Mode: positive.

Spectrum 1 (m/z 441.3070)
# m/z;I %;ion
70.066;34.5;C4H8N+
72.081;19.9;C4H10N+
84.081;9.1;C5H10N+
86.097;82.1;C5H12N+
87.100;6.6;
110.071;7.0;C5H8N3+
116.071;39.4;C5H10NO2+
120.081;12.0;C8H10N+
126.128;6.3;C8H16N+
129.102;8.0;C6H13N2O+
143.118;5.4;C7H15N2O+
146.119;4.5;
169.134;10.0;C9H17N2O+
171.114;7.6;
183.149;22.0;C10H19N2O+
185.165;32.2;C10H21N2O+
197.128;8.7;C10H17N2O2+
199.181;9.4;C11H23N2O+
201.124;7.4;C9H17N2O3+
211.144;16.0;C11H19N2O2+
213.160;46.1;C11H21N2O2+
214.163;4.7;
215.139;11.3;C10H19N2O3+
217.156;5.0;C10H21N2O3+
227.176;10.1;C12H23N2O2+
229.155;100.0;C11H21N2O3+
230.159;9.0;
231.171;20.3;C11H23N2O3+
243.171;10.6;C12H23N2O3+ (C10H18N2O2 lost)
310.213;4.8;
324.228;7.2;C17H30N3O3+ (C5H11NO2 lost)
326.245;45.5;
327.248;6.7;
439.237;4.5;
439.292;28.5;
441.308;27.0;precursor
What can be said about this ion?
C22H41N4O5+; most likely C22H40N4O5 as [M+H]+. No structure assigned. tR 5.4 min.

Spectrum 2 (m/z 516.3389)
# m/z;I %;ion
70.065;21.5;C4H8N+
72.081;25.1;C4H10N+
86.096;100.0;C5H12N+
101.071;8.4;C4H9N2O+
102.055;6.9;C4H8NO2+
110.071;6.8;C5H8N3+
116.070;9.9;C5H10NO2+
120.080;9.0;C8H10N+
129.102;11.7;C6H13N2O+
143.118;13.0;C7H15N2O+
144.065;9.0;C6H10NO3+
162.076;11.8;
169.133;6.7;C9H17N2O+
185.164;54.8;C10H21N2O+
186.167;7.8;
187.144;75.0;C9H19N2O2+
188.147;8.4;
197.128;16.8;C10H17N2O2+
201.123;20.6;C9H17N2O3+
203.138;13.8;C9H19N2O3+
213.159;35.6;C11H21N2O2+
215.139;39.7;C10H19N2O3+
217.118;10.9;C9H17N2O4+
229.154;13.7;C11H21N2O3+
259.129;19.8;C11H19N2O5+
275.160;9.3;C12H23N2O5+
296.196;13.1;C15H26N3O3+
304.186;44.1;C13H26N3O5+
314.206;46.8;C15H28N3O4+
399.296;7.2;C20H39N4O4+ (C4H7NO3 lost)
409.280;29.1;C21H37N4O4+ (C3H9NO3 lost)
410.284;7.0;
427.291;34.1;C21H39N4O5+ (C3H7NO2 lost)
514.293;6.9;
514.324;8.3;
516.338;59.4;precursor
Annotation?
C24H46N5O7+; most likely C24H45N5O7 as [M+H]+. No structure assigned. tR 5.3 min.

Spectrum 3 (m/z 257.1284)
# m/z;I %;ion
86.097;6.5;C5H12N+ (C10H5NO2 lost)
105.034;4.4;C7H5O+ (C8H12N2O lost)
108.081;2.8;
110.072;2.5;
122.084;2.9;
130.065;4.0;
146.118;2.4;
154.065;2.9;
155.073;4.9;
156.079;2.4;
157.077;2.6;
166.065;1.7;
183.092;68.3;C12H11N2+ (C3H6O2 lost)
184.095;7.2;
199.124;2.1;
209.107;3.3;
211.123;100.0;C14H15N2+ (CH2O2 lost)
212.126;16.4;
225.123;1.9;
227.118;8.5;C14H15N2O+ (CH2O lost)
228.149;2.6;
229.134;5.5;C14H17N2O+ (CO lost)
239.118;46.1;C15H15N2O+ (H2O lost)
240.121;9.0;
255.095;2.7;
257.128;72.1;precursor
Best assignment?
The ion is C15H17N2O2+. tR 5.2 min.

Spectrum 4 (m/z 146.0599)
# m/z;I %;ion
65.039;1.0;
89.039;1.5;
90.047;1.7;
91.055;55.8;C7H7+ (C2HNO lost)
92.058;4.8;
117.057;27.8;C8H7N+•
118.065;100.0;C8H8N+ (CO lost)
119.068;7.7;
123.042;1.0;
144.044;2.3;
146.060;47.2;precursor
Best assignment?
The ion is C9H8NO+. tR 5.2 min.

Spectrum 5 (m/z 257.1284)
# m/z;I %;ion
86.096;11.1;C5H12N+ (C10H5NO2 lost)
105.033;8.8;C7H5O+ (C8H12N2O lost)
108.081;2.4;
110.071;2.0;
122.083;4.5;
130.065;2.0;
138.054;1.3;
146.118;3.9;
154.066;3.1;
155.072;7.3;
156.079;2.1;
168.080;1.4;
182.092;1.2;
183.091;63.5;C12H11N2+ (C3H6O2 lost)
184.095;10.0;
194.096;1.4;
199.122;3.2;
209.107;3.6;
211.122;100.0;C14H15N2+ (CH2O2 lost)
212.126;17.1;
213.130;1.4;
225.122;1.9;
227.118;11.9;C14H15N2O+ (CH2O lost)
229.133;5.5;C14H17N2O+ (CO lost)
239.117;36.6;C15H15N2O+ (H2O lost)
240.121;5.7;
255.094;4.3;
257.128;61.3;precursor
Best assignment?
The ion is C15H17N2O2+. tR 5.3 min.

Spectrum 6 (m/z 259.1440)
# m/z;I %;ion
77.039;6.0;C6H5+ (C9H14N2O2 lost)
84.081;3.0;
86.097;7.9;C5H12N+ (C10H7NO2 lost)
105.033;89.6;C7H5O+ (C8H14N2O lost)
106.037;8.9;
120.081;3.2;
121.076;5.8;C7H9N2+ (C8H10O2 lost)
122.084;35.6;C7H10N2+•
139.087;5.4;C7H11N2O+ (C8H8O lost)
183.091;6.5;C12H11N2+ (C3H8O2 lost)
199.123;26.8;C13H15N2+ (C2H4O2 lost)
200.125;3.3;
211.123;12.2;C14H15N2+ (CH4O2 lost)
227.117;100.0;C14H15N2O+ (CH4O lost)
228.120;15.4;
239.117;3.6;
257.128;6.4;
259.144;71.7;precursor
Which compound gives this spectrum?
Tentative composition C15H19N2O2+. tR 5.4 min.

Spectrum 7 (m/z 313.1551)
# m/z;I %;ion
70.066;8.8;C4H8N+
84.081;6.4;C5H10N+
86.097;23.0;C5H12N+
103.055;5.4;C8H7+
110.071;6.9;
120.081;100.0;C8H10N+ (C10H11NO3 lost)
121.084;8.6;
144.044;4.8;C9H6NO+ (C9H15NO2 lost)
166.086;6.2;C9H12NO2+ (C9H9NO lost)
198.149;13.0;
313.154;13.4;precursor
What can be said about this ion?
Phe-Phe, NC(Cc1ccccc1)C(=O)NC(Cc1ccccc1)C(=O)O or a close isomer (C18H20N2O3, [M+H]+). tR 5.2 min.
Structure candidates for C18H20N2O3 [M+H]+, most likely first: Phe-Phe, NC(Cc1ccccc1)C(=O)NC(Cc1ccccc1)C(=O)O: 0.91; not listed: 0.09

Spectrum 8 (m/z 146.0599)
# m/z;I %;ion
86.096;4.4;
91.054;54.2;C7H7+ (C2HNO lost)
92.058;3.1;
117.057;27.9;C8H7N+•
118.065;100.0;C8H8N+ (CO lost)
119.068;5.5;
123.041;2.7;
144.044;5.6;
146.059;47.8;precursor
Best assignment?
The ion is C9H8NO+. tR 5.3 min.

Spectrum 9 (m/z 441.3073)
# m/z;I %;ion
70.065;29.5;C4H8N+
72.081;13.7;C4H10N+
84.081;5.0;C5H10N+
86.097;63.2;C5H12N+
87.100;3.5;
110.071;4.7;C5H8N3+
116.070;22.8;C5H10NO2+
120.081;5.6;C8H10N+
129.102;5.6;C6H13N2O+
136.075;3.6;
143.118;4.4;C7H15N2O+
146.117;3.3;
169.134;4.4;C9H17N2O+
183.150;10.2;C10H19N2O+
185.165;23.0;C10H21N2O+
187.144;3.8;
197.128;4.6;C10H17N2O2+
199.180;7.1;C11H23N2O+
201.122;4.4;C9H17N2O3+
211.144;6.9;C11H19N2O2+
213.160;28.1;C11H21N2O2+
214.163;2.9;
215.139;9.6;C10H19N2O3+
217.155;5.3;C10H21N2O3+
227.175;11.2;C12H23N2O2+
229.154;100.0;C11H21N2O3+
230.158;12.7;
231.170;16.0;C11H23N2O3+
243.170;4.6;C12H23N2O3+ (C10H18N2O2 lost)
310.211;5.5;C16H28N3O3+ (C6H13NO2 lost)
324.227;3.5;
326.244;30.7;C17H32N3O3+ (C5H9NO2 lost)
327.248;5.3;
328.223;3.1;
439.291;13.6;
441.306;14.2;precursor
What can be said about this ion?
C22H41N4O5+; most likely C22H40N4O5 as [M+H]+. No structure assigned. tR 5.3 min.

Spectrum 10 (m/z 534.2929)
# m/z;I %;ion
70.066;35.1;C4H8N+
72.081;16.7;C4H10N+
84.081;6.6;C5H10N+
86.097;34.4;C5H12N+
102.055;9.4;C4H8NO2+
110.071;10.2;C5H8N3+
116.070;8.9;C5H10NO2+
120.081;59.0;C8H10N+
121.083;4.9;
128.107;5.3;C7H14NO+
129.102;12.3;C6H13N2O+
136.076;27.0;C8H10NO+
143.118;29.8;C7H15N2O+
144.066;11.0;C6H10NO3+
161.092;8.3;C6H13N2O3+
162.076;11.6;C6H12NO4+
171.113;13.3;C8H15N2O2+
173.129;6.3;C8H17N2O2+
180.070;5.8;
183.149;7.6;C10H19N2O+
185.165;5.5;C10H21N2O+
187.108;5.4;C8H15N2O3+
187.144;5.9;C9H19N2O2+
201.123;31.2;C9H17N2O3+
215.139;7.6;C10H19N2O3+
217.118;100.0;C9H17N2O4+
218.120;11.9;
259.128;5.4;C11H19N2O5+
261.145;5.1;C11H21N2O5+
318.148;6.3;
318.180;7.0;C17H24N3O3+
364.188;38.7;
365.189;5.9;
531.284;6.6;
532.296;15.8;
534.292;34.2;precursor
What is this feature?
C26H40N5O7+; most likely C26H39N5O7 as [M+H]+. No structure assigned. tR 5.1 min.

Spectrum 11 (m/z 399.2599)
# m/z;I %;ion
70.065;38.7;C4H8N+
72.081;31.4;C4H10N+
84.081;7.1;C5H10N+
86.097;84.3;C5H12N+
98.097;6.1;C6H12N+
110.071;9.7;C5H8N3+
112.112;13.2;C7H14N+
116.070;25.5;C5H10NO2+
120.080;8.9;C8H10N+
127.086;6.1;C6H11N2O+
129.102;12.5;C6H13N2O+
130.065;5.8;C9H8N+
143.118;38.6;C7H15N2O+
144.065;6.0;C6H10NO3+
146.117;10.9;C7H16NO2+
157.075;7.7;C10H9N2+
157.133;8.8;C8H17N2O+
169.134;8.3;C9H17N2O+
171.112;20.4;C8H15N2O2+
171.149;10.1;C9H19N2O+
185.128;10.2;C9H17N2O2+
199.143;18.3;C10H19N2O2+
203.138;21.9;C9H19N2O3+ (C10H16N2O2 lost)
210.110;14.5;C9H14N4O2+•
213.159;8.1;C11H21N2O2+ (C8H14N2O3 lost)
217.155;13.5;C10H21N2O3+ (C9H14N2O2 lost)
229.154;100.0;C11H21N2O3+ (C8H14N2O2 lost)
230.157;14.1;
231.170;16.1;C11H23N2O3+ (C8H12N2O2 lost)
239.175;8.8;C13H23N2O2+ (C6H12N2O3 lost)
243.169;7.6;C12H23N2O3+ (C7H12N2O2 lost)
256.166;6.2;
270.181;16.7;C13H24N3O3+ (C6H11NO2 lost)
284.197;21.7;C14H26N3O3+ (C5H9NO2 lost)
298.213;7.2;C15H28N3O3+ (C4H7NO2 lost)
399.259;31.6;precursor
What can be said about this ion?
C19H35N4O5+; most likely C19H34N4O5 as [M+H]+. No structure assigned. tR 5.3 min.

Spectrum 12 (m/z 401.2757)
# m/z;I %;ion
70.066;37.5;C4H8N+
72.081;34.1;C4H10N+
84.081;8.7;C5H10N+
86.097;100.0;C5H12N+
98.097;9.2;C6H12N+
110.072;8.4;C5H8N3+
112.112;11.2;C7H14N+
116.071;17.8;C5H10NO2+
127.087;8.6;C6H11N2O+
129.102;11.7;C6H13N2O+
132.102;17.4;C6H14NO2+
143.118;45.8;C7H15N2O+
146.118;26.7;C7H16NO2+
157.133;16.5;C8H17N2O+
159.113;9.4;C7H15N2O2+
171.113;31.7;C8H15N2O2+
185.128;15.5;C9H17N2O2+
185.165;13.5;C10H21N2O+
189.123;11.8;C8H17N2O3+
201.123;10.9;C9H17N2O3+
203.139;19.6;C9H19N2O3+ (C10H18N2O2 lost)
213.160;20.6;C11H21N2O2+ (C8H16N2O3 lost)
217.155;34.8;C10H21N2O3+ (C9H16N2O2 lost)
229.155;69.3;C11H21N2O3+ (C8H16N2O2 lost)
230.157;9.6;
231.170;32.0;C11H23N2O3+ (C8H14N2O2 lost)
233.150;20.1;C10H21N2O4+ (C9H16N2O lost)
239.175;8.6;C13H23N2O2+ (C6H14N2O3 lost)
243.170;11.3;C12H23N2O3+ (C7H14N2O2 lost)
245.185;11.9;C12H25N2O3+ (C7H12N2O2 lost)
258.146;10.4;
270.181;28.1;C13H24N3O3+ (C6H13NO2 lost)
284.197;10.2;C14H26N3O3+ (C5H11NO2 lost)
298.214;8.9;
399.260;22.5;
401.276;22.2;precursor
Identity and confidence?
C19H37N4O5+; most likely C19H36N4O5 as [M+H]+. No structure assigned. tR 5.2 min.

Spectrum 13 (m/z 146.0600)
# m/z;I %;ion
89.039;2.1;
90.047;1.9;
91.054;58.5;C7H7+ (C2HNO lost)
92.058;3.8;
117.058;28.4;C8H7N+•
118.065;100.0;C8H8N+ (CO lost)
119.069;9.5;
144.044;2.3;
146.060;51.0;precursor
What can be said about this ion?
The ion is C9H8NO+. tR 5.2 min.

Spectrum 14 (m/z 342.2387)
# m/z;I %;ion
70.066;14.5;C4H8N+
72.081;14.3;C4H10N+
84.081;7.5;C5H10N+
86.097;41.2;C5H12N+
98.097;4.6;C6H12N+
109.101;5.1;C8H13+
110.071;6.6;C5H8N3+
116.071;3.7;C5H10NO2+
120.081;8.9;C8H10N+
126.128;46.7;C8H16N+
127.131;3.9;
129.102;6.3;C6H13N2O+
132.102;5.3;C6H14NO2+
144.065;4.5;C6H10NO3+ (C11H22N2O lost)
183.149;26.6;C10H19N2O+ (C7H13NO3 lost)
185.165;34.1;C10H21N2O+ (C7H11NO3 lost)
197.128;3.5;C10H17N2O2+ (C7H15NO2 lost)
211.144;14.5;C11H19N2O2+ (C6H13NO2 lost)
213.160;44.5;C11H21N2O2+ (C6H11NO2 lost)
214.162;3.7;
229.155;33.1;C11H21N2O3+ (C6H11NO lost)
231.170;8.4;C11H23N2O3+ (C6H9NO lost)
243.169;4.4;C12H23N2O3+ (C5H9NO lost)
342.239;100.0;precursor
What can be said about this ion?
The ion is C17H32N3O4+. Possibly formed in the source. tR 5.2 min.

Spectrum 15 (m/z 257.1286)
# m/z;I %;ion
70.066;1.6;
86.097;5.1;C5H12N+ (C10H5NO2 lost)
105.034;4.5;C7H5O+ (C8H12N2O lost)
108.081;2.5;
110.071;1.2;
120.081;1.4;
122.084;2.3;
130.065;1.6;
138.055;1.2;
146.117;2.6;
154.065;2.4;
155.073;6.0;
156.080;2.4;
166.065;2.2;
183.092;62.7;C12H11N2+ (C3H6O2 lost)
184.095;8.6;
194.096;1.4;
199.123;2.3;
209.107;2.1;
211.123;100.0;C14H15N2+ (CH2O2 lost)
212.127;14.3;
213.131;1.4;
225.124;1.5;
227.118;7.8;C14H15N2O+ (CH2O lost)
228.150;1.1;
229.133;5.2;C14H17N2O+ (CO lost)
230.137;1.4;
239.118;42.4;C15H15N2O+ (H2O lost)
240.121;6.0;
255.096;2.4;
257.129;68.0;precursor
Best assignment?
The ion is C15H17N2O2+. tR 5.3 min.

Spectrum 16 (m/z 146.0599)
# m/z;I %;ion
91.055;56.2;C7H7+ (C2HNO lost)
92.058;3.8;
117.057;29.2;C8H7N+•
118.065;100.0;C8H8N+ (CO lost)
119.069;9.1;
144.044;2.9;
146.060;48.8;precursor
Annotation?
The ion is C9H8NO+. tR 5.2 min.

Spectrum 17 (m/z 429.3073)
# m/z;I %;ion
70.065;17.4;C4H8N+
72.081;19.4;C4H10N+
84.081;6.8;C5H10N+
86.096;100.0;C5H12N+
87.100;5.8;
104.070;6.4;C4H10NO2+
110.071;6.0;C5H8N3+
116.070;11.1;C5H10NO2+
120.080;11.0;C8H10N+
129.102;8.1;C6H13N2O+
132.102;4.0;C6H14NO2+
146.117;5.8;C7H16NO2+
171.148;5.3;C9H19N2O+
173.128;7.1;C8H17N2O2+
183.148;3.9;
185.164;33.4;C10H21N2O+
199.144;5.4;C10H19N2O2+
199.180;9.5;C11H23N2O+
201.122;5.5;C9H17N2O3+
203.138;17.5;C9H19N2O3+
213.159;46.7;C11H21N2O2+
214.161;5.4;
217.154;80.8;C10H21N2O3+
218.157;9.4;
227.174;12.9;C12H23N2O2+
229.154;6.6;C11H21N2O3+
231.169;7.3;C11H23N2O3+ (C10H18N2O2 lost)
233.150;4.9;C10H21N2O4+ (C11H20N2O lost)
243.170;10.4;C12H23N2O3+ (C9H18N2O2 lost)
263.137;6.5;
298.211;4.0;C15H28N3O3+ (C6H13NO2 lost)
314.206;5.1;C15H28N3O4+ (C6H13NO lost)
326.243;23.6;C17H32N3O3+ (C4H9NO2 lost)
327.245;4.9;
427.290;4.2;
429.306;16.0;precursor
What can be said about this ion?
C21H41N4O5+; most likely C21H40N4O5 as [M+H]+. No structure assigned. tR 5.4 min.

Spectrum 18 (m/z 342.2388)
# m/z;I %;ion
70.065;23.4;C4H8N+
72.081;15.4;C4H10N+
84.044;5.8;C4H6NO+
84.081;12.8;C5H10N+
86.097;55.3;C5H12N+
98.097;4.6;C6H12N+
110.071;11.3;C5H8N3+
116.071;9.2;C5H10NO2+
120.081;10.3;C8H10N+
126.128;36.2;C8H16N+
129.102;9.0;C6H13N2O+
132.101;7.8;C6H14NO2+
146.117;6.6;C7H16NO2+ (C10H16N2O2 lost)
183.149;25.3;C10H19N2O+ (C7H13NO3 lost)
185.165;43.7;C10H21N2O+ (C7H11NO3 lost)
197.128;4.8;C10H17N2O2+ (C7H15NO2 lost)
211.144;15.1;C11H19N2O2+ (C6H13NO2 lost)
213.160;54.9;C11H21N2O2+ (C6H11NO2 lost)
229.155;26.0;C11H21N2O3+ (C6H11NO lost)
231.171;7.6;C11H23N2O3+ (C6H9NO lost)
243.170;15.2;C12H23N2O3+ (C5H9NO lost)
342.239;100.0;precursor
Identity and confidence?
The ion is C17H32N3O4+. Class: Carboxylic acids and derivatives. Possibly formed in the source. tR 5.2 min.

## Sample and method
Species: Melophlus (sponge)
Study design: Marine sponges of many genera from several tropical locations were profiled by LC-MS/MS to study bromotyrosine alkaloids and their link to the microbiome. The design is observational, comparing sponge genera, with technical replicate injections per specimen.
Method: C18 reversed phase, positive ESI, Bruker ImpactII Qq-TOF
Extract: dichloromethane-methanol (1:1)
Setting: Guam
Material: frozen sponge tissue
Project: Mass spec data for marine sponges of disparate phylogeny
Tags: Marine sponge, Natural products
